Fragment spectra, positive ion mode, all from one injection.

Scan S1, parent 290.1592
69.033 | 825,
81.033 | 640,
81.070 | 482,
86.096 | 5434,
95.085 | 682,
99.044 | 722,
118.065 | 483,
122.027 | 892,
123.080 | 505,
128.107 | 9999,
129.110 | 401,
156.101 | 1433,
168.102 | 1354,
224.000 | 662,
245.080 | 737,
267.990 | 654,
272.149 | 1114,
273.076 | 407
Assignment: Likely formula C13H23NO6 ([M+H]+, ion C13H24NO6+). Retention 1.5 min.
Peak formulas, by exact mass: m/z 272.149 C13H22NO5+ (loss of H2O); m/z 168.102 C9H14NO2+ (loss of C4H10O4); m/z 156.101 C8H14NO2+ (loss of C5H10O4); m/z 128.107 C7H14NO+ (loss of C6H10O5); m/z 123.080 C8H11O+ (loss of C5H13NO5); m/z 118.065 C8H8N+ (loss of C5H16O6); m/z 99.044 C5H7O2+ (loss of C8H17NO4); m/z 95.085 C7H11+ (loss of C6H13NO6); m/z 86.096 C5H12N+; m/z 81.070 C6H9+; m/z 81.033 C5H5O+; m/z 69.033 C4H5O+

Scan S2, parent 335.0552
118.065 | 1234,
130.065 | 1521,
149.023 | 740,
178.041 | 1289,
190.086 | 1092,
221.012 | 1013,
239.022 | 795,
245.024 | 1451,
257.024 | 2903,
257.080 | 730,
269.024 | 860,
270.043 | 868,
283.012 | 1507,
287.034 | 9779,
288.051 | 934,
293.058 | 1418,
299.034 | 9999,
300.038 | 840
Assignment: Likely formula C13H16Cl2N2O4 ([M+H]+, ion C13H17Cl2N2O4+). Class: Benzene and substituted derivatives. Retention 1.6 min.
Possible structures for C13H16Cl2N2O4 [M+H]+ (probability): CC(=O)Nc1ccc(C(O)C(CO)NC(=O)C(Cl)Cl)cc1 0.44; something else 0.56
Peak formulas, by exact mass: m/z 299.034 C13H13Cl2N2O2+ (loss of 2 H2O); m/z 293.058 C12H17Cl2NO3+•; m/z 287.034 C12H13Cl2N2O2+ (loss of CH4O2); m/z 269.024 C12H11Cl2N2O+ (loss of CH6O3); m/z 257.024 C11H11Cl2N2O+ (loss of C2H6O3); m/z 245.024 C10H11Cl2N2O+ (loss of C3H6O3); m/z 239.022 C10H8ClN2O3+ (loss of C3H9ClO); m/z 190.086 C11H12NO2+ (loss of C2H5Cl2NO2); m/z 178.041 C10H9ClN+ (loss of C3H8ClNO4); m/z 149.023 C8H5O3+ (loss of C5H12Cl2N2O); m/z 130.065 C9H8N+; m/z 118.065 C8H8N+

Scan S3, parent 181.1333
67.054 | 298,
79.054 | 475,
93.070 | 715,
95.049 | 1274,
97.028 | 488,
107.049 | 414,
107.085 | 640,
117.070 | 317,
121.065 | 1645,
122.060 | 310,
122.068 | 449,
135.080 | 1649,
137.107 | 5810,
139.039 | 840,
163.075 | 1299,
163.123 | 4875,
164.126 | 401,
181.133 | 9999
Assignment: Ion formula C10H17N2O+; adduct and structure open. Retention 1.7 min.
Peak formulas, by exact mass: m/z 181.133 C10H17N2O+ precursor; m/z 163.123 C10H15N2+ (loss of H2O); m/z 137.107 C8H13N2+ (loss of C2H4O); m/z 135.080 C9H11O+ (loss of CH6N2); m/z 122.060 C7H8NO+ (loss of C3H9N); m/z 121.065 C8H9O+ (loss of C2H8N2); m/z 117.070 C9H9+ (loss of CH8N2O); m/z 107.085 C8H11+ (loss of C2H6N2O); m/z 107.049 C7H7O+ (loss of C3H10N2); m/z 95.049 C6H7O+ (loss of C4H10N2); m/z 93.070 C7H9+ (loss of C3H8N2O); m/z 79.054 C6H7+ (loss of C4H10N2O); m/z 67.054 C5H7+ (loss of C5H10N2O)

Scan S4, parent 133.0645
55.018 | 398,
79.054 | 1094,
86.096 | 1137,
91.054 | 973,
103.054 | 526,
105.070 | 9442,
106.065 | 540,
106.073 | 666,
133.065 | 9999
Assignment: [M+H]+ of cinnamaldehyde (C9H8O); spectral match. O=CC=Cc1ccccc1. Belongs to Cinnamaldehydes. Retention 2.7 min.
Peak formulas, by exact mass: m/z 133.065 C9H9O+ precursor; m/z 105.070 C8H9+ (loss of CO); m/z 103.054 C8H7+ (loss of CH2O); m/z 91.054 C7H7+ (loss of C2H2O); m/z 79.054 C6H7+ (loss of C3H2O); m/z 55.018 C3H3O+ (loss of C6H6)

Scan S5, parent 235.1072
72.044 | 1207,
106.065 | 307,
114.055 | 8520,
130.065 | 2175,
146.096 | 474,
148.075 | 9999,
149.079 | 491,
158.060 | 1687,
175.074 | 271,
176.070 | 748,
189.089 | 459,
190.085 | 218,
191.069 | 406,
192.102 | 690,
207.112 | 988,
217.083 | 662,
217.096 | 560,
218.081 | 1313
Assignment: Ion formula C12H15N2O3+; adduct and structure open. Retention 2.7 min.
Peak formulas, by exact mass: m/z 218.081 C12H12NO3+ (loss of NH3); m/z 217.096 C12H13N2O2+ (loss of H2O); m/z 207.112 C11H15N2O2+ (loss of CO); m/z 192.102 C11H14NO2+ (loss of HNCO); m/z 176.070 C10H10NO2+ (loss of C2H5NO); m/z 158.060 C10H8NO+ (loss of C2H7NO2); m/z 148.075 C9H10NO+ (loss of C3H5NO2); m/z 146.096 C10H12N+ (loss of C2H3NO3); m/z 130.065 C9H8N+ (loss of C3H7NO3); m/z 114.055 C5H8NO2+ (loss of C7H7NO); m/z 72.044 C3H6NO+ (loss of C9H9NO2)

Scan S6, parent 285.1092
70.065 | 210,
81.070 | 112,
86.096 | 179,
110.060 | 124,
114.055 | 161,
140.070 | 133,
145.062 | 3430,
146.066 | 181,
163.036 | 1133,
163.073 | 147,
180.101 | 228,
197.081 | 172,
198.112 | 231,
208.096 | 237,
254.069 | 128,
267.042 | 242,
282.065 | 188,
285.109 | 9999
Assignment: Likely formula C15H18O4 ([M+Na]+, ion C15H18NaO4+). Retention 2.7 min.
Possible structures for C15H18O4 [M+Na]+ (probability): Helenalin, C=C1C(=O)OC2CC(C)C3C=CC(=O)C3(C)C(O)C12 0.08; CC(OC(=O)C1=CC2OC2CC1)C1=CC2OC2CC1 0.05; something else 0.87
Peak formulas, by exact mass: m/z 285.109 C15H18NaO4+ precursor; m/z 197.081 C10H13O4+ (loss of C5H5Na); m/z 163.073 C8H12NaO2+ (loss of C7H6O2); m/z 163.036 C7H8NaO3+ (loss of C8H10O); m/z 145.062 C8H10NaO+ (loss of C7H8O3)

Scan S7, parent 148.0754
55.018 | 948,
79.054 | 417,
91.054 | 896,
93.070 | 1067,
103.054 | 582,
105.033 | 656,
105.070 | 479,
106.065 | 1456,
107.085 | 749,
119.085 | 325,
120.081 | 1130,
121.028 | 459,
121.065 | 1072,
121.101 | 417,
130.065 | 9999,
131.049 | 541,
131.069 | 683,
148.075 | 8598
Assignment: Ion formula C9H10NO+; adduct and structure open. May be an in-source fragment. Possibly an in-source product of S5. Retention 2.8 min.
Peak formulas, by exact mass: m/z 148.075 C9H10NO+ precursor; m/z 131.049 C9H7O+ (loss of NH3); m/z 130.065 C9H8N+ (loss of H2O); m/z 121.065 C8H9O+ (loss of HCN); m/z 120.081 C8H10N+ (loss of CO); m/z 106.065 C7H8N+ (loss of C2H2O); m/z 105.070 C8H9+ (loss of HNCO); m/z 105.033 C7H5O+ (loss of C2H5N); m/z 103.054 C8H7+ (loss of CH3NO); m/z 93.070 C7H9+ (loss of C2HNO); m/z 91.054 C7H7+ (loss of C2H3NO); m/z 79.054 C6H7+ (loss of C3H3NO); m/z 55.018 C3H3O+ (loss of C6H7N)

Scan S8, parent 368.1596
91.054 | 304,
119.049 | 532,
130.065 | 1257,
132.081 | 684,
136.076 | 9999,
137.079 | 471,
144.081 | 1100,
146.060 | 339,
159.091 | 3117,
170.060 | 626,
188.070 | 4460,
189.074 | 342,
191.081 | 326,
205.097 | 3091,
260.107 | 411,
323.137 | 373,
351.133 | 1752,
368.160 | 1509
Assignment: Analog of H-phe-trp-oh (NC(Cc1ccccc1)C(=O)NC(Cc1c[nH]c2ccccc12)C(=O)O); mass difference +15.9949, +O. That gives C20H21N3O4 ([M+H]+). Reads as an extra oxygen (hydroxylated or oxidized form). The scaffold is a hypothesis. Retention 2.8 min.
Peak formulas, by exact mass: m/z 368.160 C20H22N3O4+ precursor; m/z 205.097 C11H13N2O2+ (loss of C9H9NO2); m/z 191.081 C10H11N2O2+ (loss of C10H11NO2); m/z 188.070 C11H10NO2+ (loss of C9H12N2O2); m/z 159.091 C10H11N2+; m/z 146.060 C9H8NO+; m/z 144.081 C10H10N+; m/z 136.076 C8H10NO+; m/z 132.081 C9H10N+; m/z 130.065 C9H8N+; m/z 119.049 C8H7O+

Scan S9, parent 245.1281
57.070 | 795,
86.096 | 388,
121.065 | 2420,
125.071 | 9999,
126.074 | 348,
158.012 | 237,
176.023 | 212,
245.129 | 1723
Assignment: Ion formula probably C14H17N2O2+. Retention 2.8 min.
Peak formulas, by exact mass: m/z 245.129 C14H17N2O2+ precursor; m/z 125.071 C6H9N2O+ (loss of C8H8O); m/z 121.065 C8H9O+ (loss of C6H8N2O); m/z 57.070 C4H9+ (loss of C10H8N2O2)

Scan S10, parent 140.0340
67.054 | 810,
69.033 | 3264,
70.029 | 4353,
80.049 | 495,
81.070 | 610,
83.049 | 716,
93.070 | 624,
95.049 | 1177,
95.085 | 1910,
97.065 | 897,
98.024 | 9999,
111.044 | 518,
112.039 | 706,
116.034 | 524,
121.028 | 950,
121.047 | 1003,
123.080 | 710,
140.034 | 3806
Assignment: Ion formula C6H6NO3+; adduct and structure open. Retention 3.2 min.
Peak formulas, by exact mass: m/z 140.034 C6H6NO3+ precursor; m/z 112.039 C5H6NO2+ (loss of CO); m/z 98.024 C4H4NO2+ (loss of C2H2O); m/z 70.029 C3H4NO+ (loss of C3H2O2); m/z 69.033 C4H5O+ (loss of C2HNO2)

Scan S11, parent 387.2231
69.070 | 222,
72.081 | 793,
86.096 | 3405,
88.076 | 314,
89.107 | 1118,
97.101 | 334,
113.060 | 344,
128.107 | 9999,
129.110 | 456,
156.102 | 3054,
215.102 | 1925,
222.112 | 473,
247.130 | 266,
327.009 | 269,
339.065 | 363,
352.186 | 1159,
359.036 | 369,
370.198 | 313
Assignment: Likely formula C17H27N3O6 ([M+NH4]+, ion C17H31N4O6+). Retention 3.2 min.
Peak formulas, by exact mass: m/z 352.186 C17H26N3O5+ (loss of H2O + NH3); m/z 222.112 C12H16NO3+ (loss of C5H15N3O3); m/z 215.102 C9H15N2O4+ (loss of C8H16N2O2); m/z 156.102 C8H14NO2+; m/z 128.107 C7H14NO+; m/z 89.107 C4H13N2+; m/z 86.096 C5H12N+; m/z 72.081 C4H10N+

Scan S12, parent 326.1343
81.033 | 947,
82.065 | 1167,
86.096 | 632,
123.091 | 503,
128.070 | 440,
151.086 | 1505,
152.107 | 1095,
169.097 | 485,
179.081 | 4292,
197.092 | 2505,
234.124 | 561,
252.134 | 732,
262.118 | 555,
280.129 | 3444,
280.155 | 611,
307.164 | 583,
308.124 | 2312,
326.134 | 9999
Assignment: Likely formula C14H19N3O6 ([M+H]+, ion C14H20N3O6+). Class: Carboxylic acids and derivatives. Retention 3.4 min.
Peak formulas, by exact mass: m/z 326.134 C14H20N3O6+ precursor; m/z 308.124 C14H18N3O5+ (loss of H2O); m/z 280.129 C13H18N3O4+ (loss of CH2O2); m/z 262.118 C13H16N3O3+ (loss of CH2O2 + H2O); m/z 252.134 C12H18N3O3+ (loss of C2H2O3); m/z 234.124 C12H16N3O2+ (loss of C2H4O4); m/z 197.092 C9H13N2O3+ (loss of C5H7NO3); m/z 179.081 C9H11N2O2+ (loss of C5H9NO4); m/z 169.097 C8H13N2O2+ (loss of C6H7NO4); m/z 152.107 C9H14NO+ (loss of C5H6N2O5); m/z 151.086 C8H11N2O+ (loss of C6H9NO5); m/z 128.070 C6H10NO2+ (loss of C8H10N2O4); m/z 123.091 C7H11N2+; m/z 86.096 C5H12N+; m/z 82.065 C5H8N+; m/z 81.033 C5H5O+

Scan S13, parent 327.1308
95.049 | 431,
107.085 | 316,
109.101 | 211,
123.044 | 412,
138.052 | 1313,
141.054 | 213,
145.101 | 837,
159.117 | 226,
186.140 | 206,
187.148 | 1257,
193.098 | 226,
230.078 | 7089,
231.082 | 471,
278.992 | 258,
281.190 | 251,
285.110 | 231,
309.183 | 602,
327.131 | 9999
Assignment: Likely formula C16H20N2O4 ([M+Na]+, ion C16H20N2NaO4+). Class: Carboxylic acids and derivatives. Retention 3.5 min.
Possible structures for C16H20N2O4 [M+Na]+ (probability): CC(=O)NC(Cc1ccccc1)C(=O)N1CCCC1C(=O)O 0.44; CC(NC(=O)Cc1ccccc1)C(=O)N1CCCC1C(=O)O (in silico) 0.03; something else 0.53
Peak formulas, by exact mass: m/z 327.131 C16H20N2NaO4+ precursor; m/z 230.078 C11H13NNaO3+ (loss of C5H7NO); m/z 187.148 C14H19+ (loss of C2HN2NaO4); m/z 145.101 C11H13+ (loss of C5H7N2NaO4); m/z 138.052 C5H9NNaO2+ (loss of C11H11NO2); m/z 123.044 C7H7O2+; m/z 107.085 C8H11+; m/z 95.049 C6H7O+

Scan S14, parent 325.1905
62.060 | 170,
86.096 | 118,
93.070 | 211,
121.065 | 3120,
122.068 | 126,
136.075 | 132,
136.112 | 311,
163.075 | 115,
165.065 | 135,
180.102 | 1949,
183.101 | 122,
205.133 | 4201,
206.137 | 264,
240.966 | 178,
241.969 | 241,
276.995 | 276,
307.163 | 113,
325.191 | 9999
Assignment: Ion formula C20H25N2O2+; adduct and structure open. Retention 3.6 min.
Peak formulas, by exact mass: m/z 325.191 C20H25N2O2+ precursor; m/z 205.133 C12H17N2O+ (loss of C8H8O); m/z 180.102 C10H14NO2+ (loss of C10H11N); m/z 136.112 C9H14N+ (loss of C11H11NO2); m/z 121.065 C8H9O+; m/z 93.070 C7H9+; m/z 62.060 C2H8NO+

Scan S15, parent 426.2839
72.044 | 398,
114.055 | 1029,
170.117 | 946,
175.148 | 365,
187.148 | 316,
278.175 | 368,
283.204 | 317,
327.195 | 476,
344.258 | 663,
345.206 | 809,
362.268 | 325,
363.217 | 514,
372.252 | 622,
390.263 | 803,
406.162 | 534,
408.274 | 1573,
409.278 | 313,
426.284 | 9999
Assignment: Ion formula C23H40NO6+; adduct and structure open. Retention 3.6 min.
Peak formulas, by exact mass: m/z 426.284 C23H40NO6+ precursor; m/z 408.274 C23H38NO5+ (loss of H2O); m/z 390.263 C23H36NO4+ (loss of 2 H2O); m/z 372.252 C23H34NO3+ (loss of 3 H2O); m/z 363.217 C21H31O5+ (loss of C2H9NO); m/z 362.268 C22H36NO3+ (loss of CH2O2 + H2O); m/z 345.206 C21H29O4+ (loss of C2H11NO2); m/z 344.258 C22H34NO2+ (loss of CH6O4); m/z 327.195 C21H27O3+ (loss of C2H13NO3); m/z 283.204 C20H27O+ (loss of C3H13NO5); m/z 278.175 C16H24NO3+ (loss of C7H16O3); m/z 187.148 C14H19+; m/z 175.148 C13H19+; m/z 170.117 C9H16NO2+; m/z 114.055 C5H8NO2+; m/z 72.044 C3H6NO+

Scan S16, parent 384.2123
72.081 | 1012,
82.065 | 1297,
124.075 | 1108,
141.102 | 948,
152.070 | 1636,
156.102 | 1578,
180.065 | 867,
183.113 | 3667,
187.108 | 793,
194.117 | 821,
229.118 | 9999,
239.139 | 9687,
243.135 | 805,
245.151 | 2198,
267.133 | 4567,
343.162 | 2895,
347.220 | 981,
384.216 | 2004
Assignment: Likely formula C18H29N3O6 ([M+H]+, ion C18H30N3O6+). Retention 3.7 min.
Peak formulas, by exact mass: m/z 384.216 C18H30N3O6+ precursor; m/z 267.133 C13H19N2O4+ (loss of C5H11NO2); m/z 239.139 C12H19N2O3+ (loss of C6H11NO3); m/z 229.118 C10H17N2O4+ (loss of C8H13NO2); m/z 194.117 C11H16NO2+ (loss of C7H14N2O4); m/z 187.108 C8H15N2O3+ (loss of C10H15NO3); m/z 183.113 C9H15N2O2+; m/z 180.065 C9H10NO3+; m/z 156.102 C8H14NO2+; m/z 152.070 C8H10NO2+; m/z 141.102 C7H13N2O+; m/z 124.075 C7H10NO+; m/z 82.065 C5H8N+; m/z 72.081 C4H10N+

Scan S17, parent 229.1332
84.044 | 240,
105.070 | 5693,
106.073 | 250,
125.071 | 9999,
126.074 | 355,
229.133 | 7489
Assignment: Likely formula C14H16N2O ([M+H]+, ion C14H17N2O+). Retention 3.7 min.
Peak formulas, by exact mass: m/z 229.133 C14H17N2O+ precursor; m/z 125.071 C6H9N2O+ (loss of C8H8); m/z 105.070 C8H9+ (loss of C6H8N2O)

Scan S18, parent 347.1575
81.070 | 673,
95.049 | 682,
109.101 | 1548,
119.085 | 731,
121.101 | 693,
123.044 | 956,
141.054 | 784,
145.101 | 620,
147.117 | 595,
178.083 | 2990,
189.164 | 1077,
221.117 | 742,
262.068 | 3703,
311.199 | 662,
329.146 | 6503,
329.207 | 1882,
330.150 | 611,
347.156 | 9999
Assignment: Ion formula C16H24N2NaO5+; adduct and structure open. Another ion of the same compound would help confirm this. Retention 4.0 min.
Peak formulas, by exact mass: m/z 347.156 C16H24N2NaO5+ precursor; m/z 329.146 C16H22N2NaO4+ (loss of H2O); m/z 262.068 C11H13NNaO5+ (loss of C5H11N); m/z 221.117 C13H17O3+ (loss of C3H7N2NaO2); m/z 189.164 C14H21+ (loss of C2H3N2NaO5); m/z 178.083 C8H13NNaO2+ (loss of C8H11NO3); m/z 147.117 C11H15+; m/z 145.101 C11H13+; m/z 141.054 C7H9O3+; m/z 123.044 C7H7O2+; m/z 121.101 C9H13+; m/z 119.085 C9H11+; m/z 109.101 C8H13+; m/z 95.049 C6H7O+; m/z 81.070 C6H9+

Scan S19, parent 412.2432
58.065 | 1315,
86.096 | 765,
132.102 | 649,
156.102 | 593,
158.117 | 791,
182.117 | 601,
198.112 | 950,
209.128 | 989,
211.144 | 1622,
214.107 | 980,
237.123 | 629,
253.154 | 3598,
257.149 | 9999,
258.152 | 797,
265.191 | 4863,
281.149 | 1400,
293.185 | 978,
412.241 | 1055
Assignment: Ion C20H34N3O6+; neutral C20H33N3O6, RDBE 6; structure open. Retention 4.1 min.
Peak formulas, by exact mass: m/z 412.241 C20H34N3O6+ precursor; m/z 293.185 C16H25N2O3+ (loss of C4H9NO3); m/z 281.149 C14H21N2O4+ (loss of C6H13NO2); m/z 265.191 C15H25N2O2+ (loss of C5H9NO4); m/z 257.149 C12H21N2O4+ (loss of C8H13NO2); m/z 253.154 C13H21N2O3+ (loss of C7H13NO3); m/z 237.123 C12H17N2O3+ (loss of C8H17NO3); m/z 214.107 C10H16NO4+ (loss of C10H18N2O2); m/z 211.144 C11H19N2O2+; m/z 209.128 C11H17N2O2+; m/z 198.112 C10H16NO3+; m/z 182.117 C10H16NO2+; m/z 158.117 C8H16NO2+; m/z 156.102 C8H14NO2+; m/z 132.102 C6H14NO2+; m/z 86.096 C5H12N+; m/z 58.065 C3H8N+

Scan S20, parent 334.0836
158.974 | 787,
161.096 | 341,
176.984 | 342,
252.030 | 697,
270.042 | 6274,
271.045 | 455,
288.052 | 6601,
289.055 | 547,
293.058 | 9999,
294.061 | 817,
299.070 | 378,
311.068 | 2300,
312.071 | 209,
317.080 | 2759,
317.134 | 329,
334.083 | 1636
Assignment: No confident match or formula. Retention 4.2 min.

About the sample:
Species: Alternaria
MS platform: Q Exactive
Run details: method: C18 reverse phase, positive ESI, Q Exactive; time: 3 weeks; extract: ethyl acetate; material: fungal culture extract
Project: Chemical and Genetic Fungal Diversity
